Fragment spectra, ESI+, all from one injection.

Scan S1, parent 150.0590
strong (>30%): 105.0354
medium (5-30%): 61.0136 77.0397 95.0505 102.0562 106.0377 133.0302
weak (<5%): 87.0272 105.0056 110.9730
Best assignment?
Ion formula C5H12NO2S+; adduct and structure open. (p = 0.95). RT = 19 s.
Fragment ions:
  m/z 102.0562 C4H8NO2+ (CH4S lost)
  m/z 105.0354 C4H9OS+ (CH3NO lost)

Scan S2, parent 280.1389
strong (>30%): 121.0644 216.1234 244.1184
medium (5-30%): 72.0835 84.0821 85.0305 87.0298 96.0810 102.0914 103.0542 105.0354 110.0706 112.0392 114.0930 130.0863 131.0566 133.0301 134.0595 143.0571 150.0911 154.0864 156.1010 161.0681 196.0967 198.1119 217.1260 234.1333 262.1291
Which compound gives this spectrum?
Ion C11H22NO7+, likely [M+H]+ of C11H21NO7; structure open. Class: Carboxylic acids and derivatives. (p = 0.94). RT = 21 s.
Candidates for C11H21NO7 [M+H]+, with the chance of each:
  CC(C)C(NCC(=O)C(O)C(O)C(O)CO)C(=O)O: 0.22
  N-(1-Deoxy-1-fructosyl)valine, CC(C)C(NCC1(O)OC(CO)C(O)C1O)C(=O)O: 0.20
  N-(1-deoxy-fructopyranos-1-yl)-valine betaine, CC(C)C(NCC1(O)OCC(O)C(O)C1O)C(=O)O: 0.19
  CC(C)C(NC(C=O)C(O)C(O)C(O)CO)C(=O)O: 0.08
  other: 0.31
Fragment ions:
  m/z 84.0821 C5H10N+
  m/z 85.0305 C4H5O2+
  m/z 96.0810 C6H10N+
  m/z 102.0914 C5H12NO+
  m/z 103.0542 C8H7+
  m/z 105.0354 C7H5O+
  m/z 112.0392 C5H6NO2+
  m/z 114.0930 C6H12NO+
  m/z 121.0644 C8H9O+
  m/z 130.0863 C6H12NO2+
  m/z 133.0301 C8H5O2+
  m/z 134.0595 C8H8NO+
  m/z 150.0911 C9H12NO+
  m/z 154.0864 C8H12NO2+
  m/z 156.1010 C8H14NO2+
  m/z 196.0967 C10H14NO3+ (CH8O4 lost)
  m/z 198.1119 C10H16NO3+ (CH6O4 lost)
  m/z 216.1234 C10H18NO4+ (CH2O2 + H2O lost)
  m/z 234.1333 C10H20NO5+ (CH2O2 lost)
  m/z 244.1184 C11H18NO5+ (2 H2O lost)
  m/z 262.1291 C11H20NO6+ (H2O lost)

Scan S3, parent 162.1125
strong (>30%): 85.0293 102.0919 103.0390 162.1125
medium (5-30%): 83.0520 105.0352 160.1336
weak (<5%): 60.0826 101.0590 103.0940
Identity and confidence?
Ion formula C7H16NO3+; adduct and structure open. (p = 1.00). RT = 16 s.
Fragment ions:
  m/z 85.0293 C4H5O2+ (C3H11NO lost)
  m/z 101.0590 C5H9O2+ (C2H7NO lost)
  m/z 102.0919 C5H12NO+ (C2H4O2 lost)
  m/z 103.0390 C4H7O3+ (C3H9N lost)
  m/z 162.1125 precursor

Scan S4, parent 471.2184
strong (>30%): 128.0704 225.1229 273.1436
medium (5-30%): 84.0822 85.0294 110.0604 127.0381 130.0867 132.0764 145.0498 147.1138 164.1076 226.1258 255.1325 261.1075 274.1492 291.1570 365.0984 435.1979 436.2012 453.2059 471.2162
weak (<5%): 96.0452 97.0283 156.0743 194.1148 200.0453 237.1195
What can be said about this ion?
Ion formula C18H35N2O12+; adduct and structure open. (p = 0.98). RT = 18 s.
Fragment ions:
  m/z 84.0822 C5H10N+
  m/z 85.0294 C4H5O2+
  m/z 96.0452 C5H6NO+
  m/z 97.0283 C5H5O2+
  m/z 110.0604 C6H8NO+
  m/z 127.0381 C6H7O3+
  m/z 128.0704 C6H10NO2+
  m/z 130.0867 C6H12NO2+
  m/z 145.0498 C6H9O4+
  m/z 147.1138 C6H15N2O2+
  m/z 164.1076 C10H14NO+
  m/z 225.1229 C11H17N2O3+
  m/z 261.1075 C10H17N2O6+
  m/z 273.1436 C12H21N2O5+
  m/z 291.1570 C12H23N2O6+
  m/z 435.1979 C18H31N2O10+ (2 H2O lost)
  m/z 453.2059 C18H33N2O11+ (H2O lost)
  m/z 471.2162 precursor

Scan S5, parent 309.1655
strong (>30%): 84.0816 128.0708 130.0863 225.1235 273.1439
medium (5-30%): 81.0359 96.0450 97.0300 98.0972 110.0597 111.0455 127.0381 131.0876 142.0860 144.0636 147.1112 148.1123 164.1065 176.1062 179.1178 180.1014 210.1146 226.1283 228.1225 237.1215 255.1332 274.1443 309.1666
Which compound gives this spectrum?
Tentative: fructosyl-lysine (C12H24N2O7, [M+H]+), NC(CCCCNCC(=O)C(O)C(O)C(O)CO)C(=O)O, or a close isomer. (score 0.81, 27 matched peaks). RT = 16 s.
Fragment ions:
  m/z 84.0816 C5H10N+
  m/z 96.0450 C5H6NO+
  m/z 98.0972 C6H12N+
  m/z 110.0597 C6H8NO+
  m/z 111.0455 C6H7O2+
  m/z 128.0708 C6H10NO2+
  m/z 130.0863 C6H12NO2+
  m/z 148.1123 C10H14N+
  m/z 164.1065 C10H14NO+
  m/z 176.1062 C11H14NO+
  m/z 180.1014 C10H14NO2+
  m/z 225.1235 C11H17N2O3+ (CH8O4 lost)
  m/z 255.1332 C12H19N2O4+ (3 H2O lost)
  m/z 273.1439 C12H21N2O5+ (2 H2O lost)
  m/z 309.1666 precursor

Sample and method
Sample origin: Homo sapiens
Acquired on: maXis
Preparation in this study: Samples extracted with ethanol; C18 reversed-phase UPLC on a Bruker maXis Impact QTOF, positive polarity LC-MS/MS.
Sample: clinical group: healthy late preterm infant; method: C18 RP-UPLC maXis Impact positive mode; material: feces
